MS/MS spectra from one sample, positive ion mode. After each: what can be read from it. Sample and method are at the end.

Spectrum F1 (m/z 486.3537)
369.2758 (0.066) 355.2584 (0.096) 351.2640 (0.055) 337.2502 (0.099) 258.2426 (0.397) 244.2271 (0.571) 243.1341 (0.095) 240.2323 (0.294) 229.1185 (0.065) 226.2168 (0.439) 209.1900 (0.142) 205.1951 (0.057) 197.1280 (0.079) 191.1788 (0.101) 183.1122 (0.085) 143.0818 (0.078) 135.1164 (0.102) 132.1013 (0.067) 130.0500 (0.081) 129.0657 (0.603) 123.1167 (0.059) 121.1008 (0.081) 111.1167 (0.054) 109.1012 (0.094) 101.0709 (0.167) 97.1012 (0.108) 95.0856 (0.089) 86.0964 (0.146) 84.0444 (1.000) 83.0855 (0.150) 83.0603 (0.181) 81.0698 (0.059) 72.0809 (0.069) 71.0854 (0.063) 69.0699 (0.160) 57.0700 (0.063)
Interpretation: Ion C25H48N3O6+, likely [M+H]+ of C25H47N3O6; structure open. Class: Carboxylic acids and derivatives. Retention time: 302 s.
Annotated peaks: 57.0700 C4H9+; 69.0699 C5H9+; 71.0854 C5H11+; 72.0809 C4H10N+; 81.0698 C6H9+; 83.0603 C4H7N2+; 83.0855 C6H11+; 84.0444 C4H6NO+; 86.0964 C5H12N+; 95.0856 C7H11+; 97.1012 C7H13+; 101.0709 C4H9N2O+; 109.1012 C8H13+; 111.1167 C8H15+; 121.1008 C9H13+; 123.1167 C9H15+; 129.0657 C5H9N2O2+; 130.0500 C5H8NO3+; 132.1013 C6H14NO2+; 135.1164 C10H15+; 143.0818 C6H11N2O2+; 183.1122 C9H15N2O2+; 191.1788 C14H23+; 197.1280 C10H17N2O2+; 205.1951 C15H25+; 209.1900 C14H25O+; 226.2168 C14H28NO+; 229.1185 C10H17N2O4+; 240.2323 C15H30NO+; 243.1341 C11H19N2O4+; 244.2271 C14H30NO2+; 258.2426 C15H32NO2+; 351.2640 C20H35N2O3+; 355.2584 C19H35N2O4+; 369.2758 C20H37N2O4+
Structure candidates for C25H47N3O6 [M+H]+, most likely first: CCCCCCCCCCCC(O)CC(=O)NC(CCC(N)=O)C(=O)NC(CC(C)C)C(=O)O (in silico): 0.09; CCCCCCCCCCCC(O)CC(=O)NC(CCC(N)=O)C(=O)NC(C(=O)O)C(C)CC (in silico): 0.06; not listed: 0.85

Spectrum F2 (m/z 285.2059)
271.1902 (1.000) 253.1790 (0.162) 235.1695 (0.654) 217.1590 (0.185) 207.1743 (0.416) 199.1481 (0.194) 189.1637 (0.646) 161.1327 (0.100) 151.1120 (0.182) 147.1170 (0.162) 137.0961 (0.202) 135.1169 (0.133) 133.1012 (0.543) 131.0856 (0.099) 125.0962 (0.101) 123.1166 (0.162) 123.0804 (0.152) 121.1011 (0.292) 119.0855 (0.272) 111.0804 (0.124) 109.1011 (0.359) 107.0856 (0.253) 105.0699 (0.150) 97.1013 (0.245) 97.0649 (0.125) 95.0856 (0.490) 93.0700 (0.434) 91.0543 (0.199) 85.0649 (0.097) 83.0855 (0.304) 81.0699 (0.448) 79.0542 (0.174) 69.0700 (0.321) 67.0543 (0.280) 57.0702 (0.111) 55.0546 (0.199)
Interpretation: Ion C16H29O4+, likely [M+H]+ of C16H28O4; structure open. Retention time: 304 s.
Annotated peaks: 55.0546 C4H7+; 57.0702 C4H9+; 67.0543 C5H7+; 69.0700 C5H9+; 79.0542 C6H7+; 81.0699 C6H9+; 83.0855 C6H11+; 85.0649 C5H9O+; 91.0543 C7H7+; 93.0700 C7H9+; 95.0856 C7H11+; 97.0649 C6H9O+; 97.1013 C7H13+; 105.0699 C8H9+; 107.0856 C8H11+; 109.1011 C8H13+; 111.0804 C7H11O+; 119.0855 C9H11+; 121.1011 C9H13+; 123.0804 C8H11O+; 123.1166 C9H15+; 125.0962 C8H13O+; 131.0856 C10H11+; 133.1012 C10H13+; 135.1169 C10H15+; 137.0961 C9H13O+; 147.1170 C11H15+; 151.1120 C10H15O+; 189.1637 C14H21+ (C2H8O4 lost); 199.1481 C15H19+ (CH10O4 lost); 207.1743 C14H23O+ (C2H6O3 lost); 217.1590 C15H21O+ (CH8O3 lost); 235.1695 C15H23O2+ (CH6O2 lost); 253.1790 C15H25O3+ (CH4O lost); 271.1902 C15H27O4+ (CH2 lost)

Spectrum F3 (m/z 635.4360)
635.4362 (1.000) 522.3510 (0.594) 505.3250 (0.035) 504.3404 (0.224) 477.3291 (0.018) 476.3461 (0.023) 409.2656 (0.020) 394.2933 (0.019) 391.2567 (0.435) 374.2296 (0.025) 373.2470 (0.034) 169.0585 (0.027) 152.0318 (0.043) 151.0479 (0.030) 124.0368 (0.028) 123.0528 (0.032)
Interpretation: Ion C32H60N4NaO7+, likely [M+Na]+ of C32H60N4O7; structure open. This ion alone may not settle the call. Retention time: 333 s.
Annotated peaks: 123.0528 C4H8N2NaO+; 124.0368 C4H7NNaO2+; 151.0479 C5H8N2NaO2+; 152.0318 C5H7NNaO3+; 169.0585 C5H10N2NaO3+; 373.2470 C20H34N2NaO3+; 391.2567 C20H36N2NaO4+; 504.3404 C26H47N3NaO5+; 505.3250 C26H46N2NaO6+; 522.3510 C26H49N3NaO6+; 635.4362 C32H60N4NaO7+ precursor

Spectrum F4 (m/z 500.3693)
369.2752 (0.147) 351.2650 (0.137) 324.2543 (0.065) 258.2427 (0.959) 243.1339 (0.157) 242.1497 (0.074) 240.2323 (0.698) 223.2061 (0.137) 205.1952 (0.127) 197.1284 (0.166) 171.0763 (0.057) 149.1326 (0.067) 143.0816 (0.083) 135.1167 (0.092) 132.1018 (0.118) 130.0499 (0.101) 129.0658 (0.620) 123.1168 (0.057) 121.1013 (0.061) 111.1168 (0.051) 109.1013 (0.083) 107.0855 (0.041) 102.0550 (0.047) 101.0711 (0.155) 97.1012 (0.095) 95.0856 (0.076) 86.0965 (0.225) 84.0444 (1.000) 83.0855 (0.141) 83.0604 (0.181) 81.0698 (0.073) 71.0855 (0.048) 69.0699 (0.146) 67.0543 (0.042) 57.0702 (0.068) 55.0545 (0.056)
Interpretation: Ion C26H50N3O6+, likely [M+H]+ of C26H49N3O6; structure open. Class: Carboxylic acids and derivatives. Retention time: 333 s.
Annotated peaks: 55.0545 C4H7+; 57.0702 C4H9+; 67.0543 C5H7+; 69.0699 C5H9+; 71.0855 C5H11+; 81.0698 C6H9+; 83.0604 C4H7N2+; 83.0855 C6H11+; 84.0444 C4H6NO+; 86.0965 C5H12N+; 95.0856 C7H11+; 97.1012 C7H13+; 101.0711 C4H9N2O+; 102.0550 C4H8NO2+; 107.0855 C8H11+; 109.1013 C8H13+; 111.1168 C8H15+; 121.1013 C9H13+; 123.1168 C9H15+; 129.0658 C5H9N2O2+; 130.0499 C5H8NO3+; 132.1018 C6H14NO2+; 135.1167 C10H15+; 143.0816 C6H11N2O2+; 149.1326 C11H17+; 171.0763 C7H11N2O3+; 197.1284 C10H17N2O2+; 205.1952 C15H25+; 223.2061 C15H27O+; 240.2323 C15H30NO+; 242.1497 C11H20N3O3+; 243.1339 C11H19N2O4+; 258.2427 C15H32NO2+; 324.2543 C19H34NO3+; 351.2650 C20H35N2O3+; 369.2752 C20H37N2O4+

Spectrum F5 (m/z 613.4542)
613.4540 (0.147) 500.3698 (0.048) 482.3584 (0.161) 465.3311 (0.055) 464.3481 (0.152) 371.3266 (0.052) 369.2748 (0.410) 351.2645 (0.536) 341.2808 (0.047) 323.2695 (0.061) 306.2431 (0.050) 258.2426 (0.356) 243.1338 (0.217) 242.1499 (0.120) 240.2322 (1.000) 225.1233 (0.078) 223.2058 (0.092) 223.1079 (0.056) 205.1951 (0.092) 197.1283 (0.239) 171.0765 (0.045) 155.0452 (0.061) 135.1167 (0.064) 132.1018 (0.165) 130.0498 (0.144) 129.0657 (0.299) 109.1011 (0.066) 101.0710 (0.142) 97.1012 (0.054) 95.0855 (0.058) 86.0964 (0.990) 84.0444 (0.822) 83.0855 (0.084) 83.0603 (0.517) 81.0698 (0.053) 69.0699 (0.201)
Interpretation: Ion C32H61N4O7+, likely [M+H]+ of C32H60N4O7; structure open. Retention time: 321 s.
Annotated peaks: 69.0699 C5H9+; 81.0698 C6H9+; 83.0603 C4H7N2+; 83.0855 C6H11+; 84.0444 C4H6NO+; 86.0964 C5H12N+; 95.0855 C7H11+; 97.1012 C7H13+; 101.0710 C4H9N2O+; 109.1011 C8H13+; 129.0657 C5H9N2O2+; 130.0498 C5H8NO3+; 132.1018 C6H14NO2+; 135.1167 C10H15+; 155.0452 C6H7N2O3+; 171.0765 C7H11N2O3+; 197.1283 C10H17N2O2+; 205.1951 C15H25+; 223.1079 C11H15N2O3+; 223.2058 C15H27O+; 225.1233 C11H17N2O3+; 240.2322 C15H30NO+; 242.1499 C11H20N3O3+; 243.1338 C11H19N2O4+; 258.2426 C15H32NO2+; 306.2431 C19H32NO2+; 323.2695 C19H35N2O2+; 341.2808 C19H37N2O3+; 351.2645 C20H35N2O3+; 369.2748 C20H37N2O4+; 371.3266 C21H43N2O3+; 464.3481 C26H46N3O4+; 465.3311 C26H45N2O5+; 482.3584 C26H48N3O5+; 500.3698 C26H50N3O6+; 613.4540 C32H61N4O7+ precursor

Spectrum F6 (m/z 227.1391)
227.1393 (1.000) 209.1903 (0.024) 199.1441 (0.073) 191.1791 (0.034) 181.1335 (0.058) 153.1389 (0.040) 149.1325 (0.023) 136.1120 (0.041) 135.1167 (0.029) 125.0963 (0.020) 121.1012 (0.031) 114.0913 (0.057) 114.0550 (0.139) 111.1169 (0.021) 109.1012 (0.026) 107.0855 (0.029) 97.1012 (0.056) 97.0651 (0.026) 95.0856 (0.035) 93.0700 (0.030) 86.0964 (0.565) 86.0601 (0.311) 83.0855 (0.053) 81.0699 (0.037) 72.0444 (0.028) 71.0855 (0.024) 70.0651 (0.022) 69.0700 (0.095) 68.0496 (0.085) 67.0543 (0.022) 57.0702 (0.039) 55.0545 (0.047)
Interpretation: [M+H]+ of C11H18N2O3. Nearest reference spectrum cyclo(L-Leu-L-4-Hyp), CC(C)CC1NC(=O)C2CC(O)CN2C1=O; the fit is partial, so an isomer is as likely. Class: Organic acids and derivatives / Carboxylic acids and derivatives. Retention time: 333 s.
Annotated peaks: 68.0496 C4H6N+; 86.0601 C4H8NO+; 86.0964 C5H12N+; 114.0550 C5H8NO2+; 114.0913 C6H12NO+; 136.1120 C9H14N+ (C2H5NO3 lost); 153.1389 C9H17N2+ (C2H2O3 lost); 181.1335 C10H17N2O+ (CH2O2 lost); 199.1441 C10H19N2O2+ (CO lost); 227.1393 C11H19N2O3+ precursor

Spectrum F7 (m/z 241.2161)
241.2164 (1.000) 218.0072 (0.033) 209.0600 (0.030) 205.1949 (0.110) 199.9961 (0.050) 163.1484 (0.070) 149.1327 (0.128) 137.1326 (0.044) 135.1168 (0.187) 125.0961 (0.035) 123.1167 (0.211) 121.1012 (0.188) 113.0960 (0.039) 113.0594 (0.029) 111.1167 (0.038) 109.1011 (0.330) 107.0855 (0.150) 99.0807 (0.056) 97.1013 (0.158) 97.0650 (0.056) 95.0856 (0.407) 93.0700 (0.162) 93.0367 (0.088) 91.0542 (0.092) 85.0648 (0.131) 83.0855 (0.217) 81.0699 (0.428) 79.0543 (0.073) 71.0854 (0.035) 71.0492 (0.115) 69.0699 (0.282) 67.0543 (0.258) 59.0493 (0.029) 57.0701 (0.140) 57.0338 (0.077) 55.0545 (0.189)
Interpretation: The ion is C15H29O2+. Retention time: 307 s.
Annotated peaks: 55.0545 C4H7+; 57.0338 C3H5O+; 57.0701 C4H9+; 59.0493 C3H7O+; 67.0543 C5H7+; 69.0699 C5H9+; 71.0492 C4H7O+; 71.0854 C5H11+; 79.0543 C6H7+; 81.0699 C6H9+; 83.0855 C6H11+; 85.0648 C5H9O+; 91.0542 C7H7+; 93.0700 C7H9+; 95.0856 C7H11+; 97.0650 C6H9O+; 97.1013 C7H13+; 99.0807 C6H11O+; 107.0855 C8H11+; 109.1011 C8H13+; 111.1167 C8H15+; 113.0594 C6H9O2+; 113.0960 C7H13O+; 121.1012 C9H13+; 123.1167 C9H15+; 125.0961 C8H13O+; 137.1326 C10H17+; 163.1484 C12H19+ (C3H10O2 lost); 205.1949 C15H25+ (2 H2O lost); 241.2164 C15H29O2+ precursor

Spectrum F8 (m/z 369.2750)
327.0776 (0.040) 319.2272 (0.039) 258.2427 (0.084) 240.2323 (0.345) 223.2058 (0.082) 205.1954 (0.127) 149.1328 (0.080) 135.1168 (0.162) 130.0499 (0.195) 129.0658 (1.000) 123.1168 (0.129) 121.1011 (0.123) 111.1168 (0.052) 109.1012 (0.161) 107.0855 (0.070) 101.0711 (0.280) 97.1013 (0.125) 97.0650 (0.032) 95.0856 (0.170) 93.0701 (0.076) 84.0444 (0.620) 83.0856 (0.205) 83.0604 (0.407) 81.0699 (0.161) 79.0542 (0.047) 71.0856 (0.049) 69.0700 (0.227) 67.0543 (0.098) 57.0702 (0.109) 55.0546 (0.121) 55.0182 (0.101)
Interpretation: The ion is C20H37N2O4+. Possibly formed in the source. Retention time: 329 s.
Annotated peaks: 55.0182 C3H3O+; 55.0546 C4H7+; 57.0702 C4H9+; 67.0543 C5H7+; 69.0700 C5H9+; 71.0856 C5H11+; 79.0542 C6H7+; 81.0699 C6H9+; 83.0604 C4H7N2+; 83.0856 C6H11+; 84.0444 C4H6NO+; 93.0701 C7H9+; 95.0856 C7H11+; 97.1013 C7H13+; 101.0711 C4H9N2O+; 107.0855 C8H11+; 109.1012 C8H13+; 111.1168 C8H15+; 121.1011 C9H13+; 123.1168 C9H15+; 129.0658 C5H9N2O2+; 130.0499 C5H8NO3+; 135.1168 C10H15+; 149.1328 C11H17+; 205.1954 C15H25+; 223.2058 C15H27O+; 240.2323 C15H30NO+; 258.2427 C15H32NO2+

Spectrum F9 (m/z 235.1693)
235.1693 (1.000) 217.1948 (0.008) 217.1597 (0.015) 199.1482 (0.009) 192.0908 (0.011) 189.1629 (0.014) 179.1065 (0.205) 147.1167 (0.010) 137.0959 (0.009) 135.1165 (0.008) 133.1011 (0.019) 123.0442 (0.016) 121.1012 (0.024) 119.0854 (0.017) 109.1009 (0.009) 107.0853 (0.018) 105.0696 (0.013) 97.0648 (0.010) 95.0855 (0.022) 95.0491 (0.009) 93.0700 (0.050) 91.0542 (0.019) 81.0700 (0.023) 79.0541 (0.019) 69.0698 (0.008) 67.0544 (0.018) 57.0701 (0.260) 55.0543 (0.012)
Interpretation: The ion is C15H23O2+. Retention time: 305 s.
Annotated peaks: 55.0543 C4H7+; 57.0701 C4H9+; 67.0544 C5H7+; 79.0541 C6H7+; 81.0700 C6H9+; 91.0542 C7H7+; 93.0700 C7H9+; 95.0855 C7H11+; 105.0696 C8H9+; 107.0853 C8H11+; 119.0854 C9H11+; 121.1012 C9H13+; 123.0442 C7H7O2+; 133.1011 C10H13+; 179.1065 C11H15O2+ (C4H8 lost); 189.1629 C14H21+ (CH2O2 lost); 217.1597 C15H21O+ (H2O lost); 235.1693 C15H23O2+ precursor

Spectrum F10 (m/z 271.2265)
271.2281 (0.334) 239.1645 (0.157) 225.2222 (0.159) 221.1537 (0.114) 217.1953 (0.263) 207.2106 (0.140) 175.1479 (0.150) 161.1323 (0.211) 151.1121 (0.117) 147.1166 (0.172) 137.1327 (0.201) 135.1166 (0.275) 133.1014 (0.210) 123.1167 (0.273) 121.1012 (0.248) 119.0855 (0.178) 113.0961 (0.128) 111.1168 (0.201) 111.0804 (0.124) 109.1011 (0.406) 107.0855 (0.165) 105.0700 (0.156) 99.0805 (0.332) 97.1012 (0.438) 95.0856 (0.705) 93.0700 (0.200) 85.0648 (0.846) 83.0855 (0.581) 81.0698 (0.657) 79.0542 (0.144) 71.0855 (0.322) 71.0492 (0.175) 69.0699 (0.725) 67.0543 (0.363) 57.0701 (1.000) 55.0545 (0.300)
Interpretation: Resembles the [M+H]+ spectrum of FA 18:2;O (m/z 297.2424); the precursor differs by -C2H2. Ion C16H31O3+, neutral C16H30O3. The link is tentative. Retention time: 324 s.
Annotated peaks: 55.0545 C4H7+; 57.0701 C4H9+; 67.0543 C5H7+; 69.0699 C5H9+; 71.0492 C4H7O+; 71.0855 C5H11+; 79.0542 C6H7+; 81.0698 C6H9+; 83.0855 C6H11+; 85.0648 C5H9O+; 93.0700 C7H9+; 95.0856 C7H11+; 97.1012 C7H13+; 99.0805 C6H11O+; 105.0700 C8H9+; 107.0855 C8H11+; 109.1011 C8H13+; 111.0804 C7H11O+; 111.1168 C8H15+; 113.0961 C7H13O+; 119.0855 C9H11+; 121.1012 C9H13+; 123.1167 C9H15+; 133.1014 C10H13+; 135.1166 C10H15+; 137.1327 C10H17+; 147.1166 C11H15+; 217.1953 C16H25+ (3 H2O lost); 271.2281 C16H31O3+ precursor

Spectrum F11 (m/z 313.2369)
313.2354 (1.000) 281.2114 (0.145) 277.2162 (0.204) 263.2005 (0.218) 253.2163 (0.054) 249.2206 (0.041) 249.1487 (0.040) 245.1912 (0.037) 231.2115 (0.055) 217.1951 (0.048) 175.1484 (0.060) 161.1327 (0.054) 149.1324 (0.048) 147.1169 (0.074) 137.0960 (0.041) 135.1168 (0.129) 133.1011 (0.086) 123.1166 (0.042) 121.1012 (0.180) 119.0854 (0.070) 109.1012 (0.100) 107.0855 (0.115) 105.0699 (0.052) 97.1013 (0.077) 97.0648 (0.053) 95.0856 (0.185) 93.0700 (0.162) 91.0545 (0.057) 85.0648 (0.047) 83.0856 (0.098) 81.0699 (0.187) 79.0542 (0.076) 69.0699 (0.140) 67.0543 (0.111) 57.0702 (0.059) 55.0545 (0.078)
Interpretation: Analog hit: Acaranoic acid | CCCCCCCCCCC1CC(C(=O)O)C(C)C(=O)O1 | [M+CH3OH+H]+ | delta -18.0106 | -H2O. Ion formula C18H33O4+. The link is tentative. Retention time: 327 s.
Annotated peaks: 55.0545 C4H7+; 57.0702 C4H9+; 67.0543 C5H7+; 69.0699 C5H9+; 79.0542 C6H7+; 81.0699 C6H9+; 83.0856 C6H11+; 91.0545 C7H7+; 93.0700 C7H9+; 95.0856 C7H11+; 97.1013 C7H13+; 105.0699 C8H9+; 107.0855 C8H11+; 109.1012 C8H13+; 119.0854 C9H11+; 121.1012 C9H13+; 123.1166 C9H15+; 133.1011 C10H13+; 135.1168 C10H15+; 137.0960 C9H13O+; 147.1169 C11H15+; 161.1327 C12H17+; 217.1951 C16H25+ (C2H8O4 lost); 249.2206 C17H29O+ (CH2O2 + H2O lost); 263.2005 C17H27O2+ (CH6O2 lost); 277.2162 C18H29O2+ (2 H2O lost); 281.2114 C17H29O3+ (CH4O lost); 313.2354 C18H33O4+ precursor

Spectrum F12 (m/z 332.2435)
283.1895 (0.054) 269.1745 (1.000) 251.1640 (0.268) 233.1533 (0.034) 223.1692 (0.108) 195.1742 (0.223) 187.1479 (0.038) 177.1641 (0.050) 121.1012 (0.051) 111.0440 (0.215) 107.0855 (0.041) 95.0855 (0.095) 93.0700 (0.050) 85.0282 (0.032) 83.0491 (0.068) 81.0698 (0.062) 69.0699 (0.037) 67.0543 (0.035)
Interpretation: The ion is C17H34NO5+. Retention time: 311 s.
Annotated peaks: 81.0698 C6H9+; 83.0491 C5H7O+; 93.0700 C7H9+; 95.0855 C7H11+; 107.0855 C8H11+; 111.0440 C6H7O2+; 121.1012 C9H13+; 177.1641 C13H21+; 195.1742 C13H23O+; 223.1692 C14H23O2+; 251.1640 C15H23O3+ (C2H11NO2 lost); 269.1745 C15H25O4+ (C2H9NO lost); 283.1895 C16H27O4+ (CH7NO lost)

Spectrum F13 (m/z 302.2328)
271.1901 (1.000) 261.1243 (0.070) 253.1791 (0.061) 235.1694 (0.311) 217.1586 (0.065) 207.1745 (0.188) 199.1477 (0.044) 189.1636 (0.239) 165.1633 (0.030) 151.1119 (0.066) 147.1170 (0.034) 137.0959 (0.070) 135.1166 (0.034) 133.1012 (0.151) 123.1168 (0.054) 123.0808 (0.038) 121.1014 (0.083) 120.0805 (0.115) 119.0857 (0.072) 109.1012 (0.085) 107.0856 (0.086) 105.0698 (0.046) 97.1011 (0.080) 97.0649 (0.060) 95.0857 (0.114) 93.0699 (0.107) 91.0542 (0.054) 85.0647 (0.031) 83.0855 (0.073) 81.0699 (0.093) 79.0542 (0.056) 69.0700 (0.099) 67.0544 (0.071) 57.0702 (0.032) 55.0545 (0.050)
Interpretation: Ion C16H32NO4+, likely [M+NH4]+ of C16H28O4; structure open. Retention time: 306 s.
Annotated peaks: 55.0545 C4H7+; 67.0544 C5H7+; 69.0700 C5H9+; 79.0542 C6H7+; 81.0699 C6H9+; 83.0855 C6H11+; 91.0542 C7H7+; 93.0699 C7H9+; 95.0857 C7H11+; 97.0649 C6H9O+; 97.1011 C7H13+; 105.0698 C8H9+; 107.0856 C8H11+; 109.1012 C8H13+; 119.0857 C9H11+; 121.1014 C9H13+; 123.1168 C9H15+; 133.1012 C10H13+; 137.0959 C9H13O+; 151.1119 C10H15O+; 189.1636 C14H21+; 199.1477 C15H19+; 207.1745 C14H23O+ (C2H9NO3 lost); 217.1586 C15H21O+ (CH11NO3 lost); 235.1694 C15H23O2+ (CH9NO2 lost); 253.1791 C15H25O3+ (CH7NO lost); 271.1901 C15H27O4+ (CH5N lost)

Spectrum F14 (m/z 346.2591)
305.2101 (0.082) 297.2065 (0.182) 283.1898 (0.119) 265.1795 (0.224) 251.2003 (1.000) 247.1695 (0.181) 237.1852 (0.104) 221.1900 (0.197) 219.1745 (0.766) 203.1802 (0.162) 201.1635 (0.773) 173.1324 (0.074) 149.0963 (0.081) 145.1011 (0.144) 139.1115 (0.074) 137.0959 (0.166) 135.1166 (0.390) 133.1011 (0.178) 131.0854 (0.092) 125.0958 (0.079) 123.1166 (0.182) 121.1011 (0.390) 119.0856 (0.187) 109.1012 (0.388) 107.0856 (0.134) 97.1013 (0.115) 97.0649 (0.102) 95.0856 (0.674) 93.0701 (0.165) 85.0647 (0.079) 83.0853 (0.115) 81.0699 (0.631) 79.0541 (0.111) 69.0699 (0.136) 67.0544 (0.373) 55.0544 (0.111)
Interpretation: The ion is C18H36NO5+. Retention time: 308 s.
Annotated peaks: 55.0544 C4H7+; 67.0544 C5H7+; 69.0699 C5H9+; 79.0541 C6H7+; 81.0699 C6H9+; 83.0853 C6H11+; 85.0647 C5H9O+; 93.0701 C7H9+; 95.0856 C7H11+; 97.0649 C6H9O+; 97.1013 C7H13+; 107.0856 C8H11+; 109.1012 C8H13+; 119.0856 C9H11+; 121.1011 C9H13+; 123.1166 C9H15+; 125.0958 C8H13O+; 131.0854 C10H11+; 133.1011 C10H13+; 135.1166 C10H15+; 137.0959 C9H13O+; 139.1115 C9H15O+; 145.1011 C11H13+; 149.0963 C10H13O+; 173.1324 C13H17+; 201.1635 C15H21+; 203.1802 C15H23+; 219.1745 C15H23O+; 221.1900 C15H25O+; 237.1852 C15H25O2+; 247.1695 C16H23O2+ (C2H13NO3 lost); 251.2003 C16H27O2+ (C2H9NO3 lost); 265.1795 C16H25O3+ (C2H11NO2 lost); 283.1898 C16H27O4+ (C2H9NO lost); 297.2065 C17H29O4+ (CH7NO lost)

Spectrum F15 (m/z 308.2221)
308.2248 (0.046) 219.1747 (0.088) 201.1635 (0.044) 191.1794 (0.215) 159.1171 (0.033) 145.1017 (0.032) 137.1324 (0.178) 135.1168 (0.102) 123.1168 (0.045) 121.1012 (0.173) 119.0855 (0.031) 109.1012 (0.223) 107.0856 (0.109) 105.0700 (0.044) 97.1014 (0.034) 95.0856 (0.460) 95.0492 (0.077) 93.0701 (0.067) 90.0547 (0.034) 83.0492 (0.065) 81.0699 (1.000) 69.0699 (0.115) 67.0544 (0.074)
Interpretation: The ion is C18H30NO3+. Class: Prenol lipids. Retention time: 299 s.
Annotated peaks: 67.0544 C5H7+; 69.0699 C5H9+; 81.0699 C6H9+; 83.0492 C5H7O+; 93.0701 C7H9+; 95.0492 C6H7O+; 95.0856 C7H11+; 105.0700 C8H9+; 107.0856 C8H11+; 109.1012 C8H13+; 121.1012 C9H13+; 123.1168 C9H15+; 135.1168 C10H15+; 137.1324 C10H17+; 191.1794 C14H23+; 201.1635 C15H21+; 219.1747 C15H23O+ (C3H7NO2 lost); 308.2248 C18H30NO3+ precursor

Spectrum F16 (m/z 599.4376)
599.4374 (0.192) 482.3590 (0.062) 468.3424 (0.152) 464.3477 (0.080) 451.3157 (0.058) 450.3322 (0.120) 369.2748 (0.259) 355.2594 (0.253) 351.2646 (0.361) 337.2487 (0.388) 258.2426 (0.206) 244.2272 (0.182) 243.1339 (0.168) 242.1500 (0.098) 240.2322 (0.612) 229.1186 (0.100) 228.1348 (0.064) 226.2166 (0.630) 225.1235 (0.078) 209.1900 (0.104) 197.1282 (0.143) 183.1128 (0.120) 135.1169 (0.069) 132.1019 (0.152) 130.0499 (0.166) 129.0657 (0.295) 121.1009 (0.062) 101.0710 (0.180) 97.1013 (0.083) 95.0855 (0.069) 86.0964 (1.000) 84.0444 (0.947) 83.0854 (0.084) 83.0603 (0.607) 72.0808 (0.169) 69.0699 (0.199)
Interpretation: Ion C31H59N4O7+, likely [M+H]+ of C31H58N4O7; structure open. Retention time: 299 s.
Annotated peaks: 69.0699 C5H9+; 72.0808 C4H10N+; 83.0603 C4H7N2+; 83.0854 C6H11+; 84.0444 C4H6NO+; 86.0964 C5H12N+; 95.0855 C7H11+; 97.1013 C7H13+; 101.0710 C4H9N2O+; 121.1009 C9H13+; 129.0657 C5H9N2O2+; 130.0499 C5H8NO3+; 132.1019 C6H14NO2+; 135.1169 C10H15+; 183.1128 C9H15N2O2+; 197.1282 C10H17N2O2+; 209.1900 C14H25O+; 225.1235 C11H17N2O3+; 226.2166 C14H28NO+; 228.1348 C10H18N3O3+; 229.1186 C10H17N2O4+; 240.2322 C15H30NO+; 242.1500 C11H20N3O3+; 243.1339 C11H19N2O4+; 244.2272 C14H30NO2+; 258.2426 C15H32NO2+; 337.2487 C19H33N2O3+; 351.2646 C20H35N2O3+; 355.2594 C19H35N2O4+; 369.2748 C20H37N2O4+; 450.3322 C25H44N3O4+; 451.3157 C25H43N2O5+; 464.3477 C26H46N3O4+; 468.3424 C25H46N3O5+; 482.3590 C26H48N3O5+; 599.4374 C31H59N4O7+ precursor

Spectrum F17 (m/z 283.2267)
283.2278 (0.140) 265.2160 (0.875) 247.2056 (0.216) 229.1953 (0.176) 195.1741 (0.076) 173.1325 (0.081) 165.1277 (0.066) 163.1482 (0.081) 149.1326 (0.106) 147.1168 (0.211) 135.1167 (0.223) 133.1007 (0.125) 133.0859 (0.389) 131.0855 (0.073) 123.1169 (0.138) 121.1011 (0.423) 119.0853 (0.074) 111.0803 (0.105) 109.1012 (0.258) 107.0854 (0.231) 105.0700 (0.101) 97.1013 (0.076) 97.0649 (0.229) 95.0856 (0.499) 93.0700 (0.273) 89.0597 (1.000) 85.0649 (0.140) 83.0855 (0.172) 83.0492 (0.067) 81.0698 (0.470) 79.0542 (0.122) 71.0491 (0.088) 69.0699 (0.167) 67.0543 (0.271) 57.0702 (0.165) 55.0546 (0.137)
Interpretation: The ion is C17H31O3+. Retention time: 317 s.
Annotated peaks: 55.0546 C4H7+; 57.0702 C4H9+; 67.0543 C5H7+; 69.0699 C5H9+; 71.0491 C4H7O+; 79.0542 C6H7+; 81.0698 C6H9+; 83.0492 C5H7O+; 83.0855 C6H11+; 85.0649 C5H9O+; 93.0700 C7H9+; 95.0856 C7H11+; 97.0649 C6H9O+; 97.1013 C7H13+; 105.0700 C8H9+; 107.0854 C8H11+; 109.1012 C8H13+; 111.0803 C7H11O+; 119.0853 C9H11+; 121.1011 C9H13+; 123.1169 C9H15+; 131.0855 C10H11+; 133.1007 C10H13+; 135.1167 C10H15+; 147.1168 C11H15+; 149.1326 C11H17+; 163.1482 C12H19+; 165.1277 C11H17O+; 195.1741 C13H23O+ (C4H8O2 lost); 229.1953 C17H25+ (3 H2O lost); 247.2056 C17H27O+ (2 H2O lost); 265.2160 C17H29O2+ (H2O lost); 283.2278 C17H31O3+ precursor

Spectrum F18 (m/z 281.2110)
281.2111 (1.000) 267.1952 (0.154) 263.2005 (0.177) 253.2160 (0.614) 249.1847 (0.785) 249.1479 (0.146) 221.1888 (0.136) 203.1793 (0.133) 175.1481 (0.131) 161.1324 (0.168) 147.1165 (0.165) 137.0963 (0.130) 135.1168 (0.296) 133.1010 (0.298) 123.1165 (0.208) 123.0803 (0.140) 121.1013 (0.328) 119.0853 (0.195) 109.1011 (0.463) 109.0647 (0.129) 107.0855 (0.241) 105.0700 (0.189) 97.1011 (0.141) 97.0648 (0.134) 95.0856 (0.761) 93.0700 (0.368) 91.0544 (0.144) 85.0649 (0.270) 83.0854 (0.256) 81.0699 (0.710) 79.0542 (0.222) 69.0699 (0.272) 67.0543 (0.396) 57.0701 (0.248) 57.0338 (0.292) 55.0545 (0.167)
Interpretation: The ion is C17H29O3+. Retention time: 324 s.
Annotated peaks: 55.0545 C4H7+; 57.0338 C3H5O+; 57.0701 C4H9+; 67.0543 C5H7+; 69.0699 C5H9+; 79.0542 C6H7+; 81.0699 C6H9+; 83.0854 C6H11+; 85.0649 C5H9O+; 91.0544 C7H7+; 93.0700 C7H9+; 95.0856 C7H11+; 97.0648 C6H9O+; 97.1011 C7H13+; 105.0700 C8H9+; 107.0855 C8H11+; 109.0647 C7H9O+; 109.1011 C8H13+; 119.0853 C9H11+; 121.1013 C9H13+; 123.0803 C8H11O+; 123.1165 C9H15+; 133.1010 C10H13+; 135.1168 C10H15+; 137.0963 C9H13O+; 147.1165 C11H15+; 161.1324 C12H17+; 175.1481 C13H19+; 203.1793 C15H23+ (C2H6O3 lost); 249.1847 C16H25O2+ (CH4O lost); 253.2160 C16H29O2+ (CO lost); 263.2005 C17H27O2+ (H2O lost); 267.1952 C16H27O3+ (CH2 lost); 281.2111 C17H29O3+ precursor

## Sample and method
Sample origin: Bacillus licheniformis
Instrument: Q Exactive Plus
Preparation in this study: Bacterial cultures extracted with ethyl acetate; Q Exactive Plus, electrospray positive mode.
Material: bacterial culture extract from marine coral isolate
Extract: ethyl acetate
Method: Q Exactive Plus, positive ESI
Data set: 18 Bacterial Strains 03092020
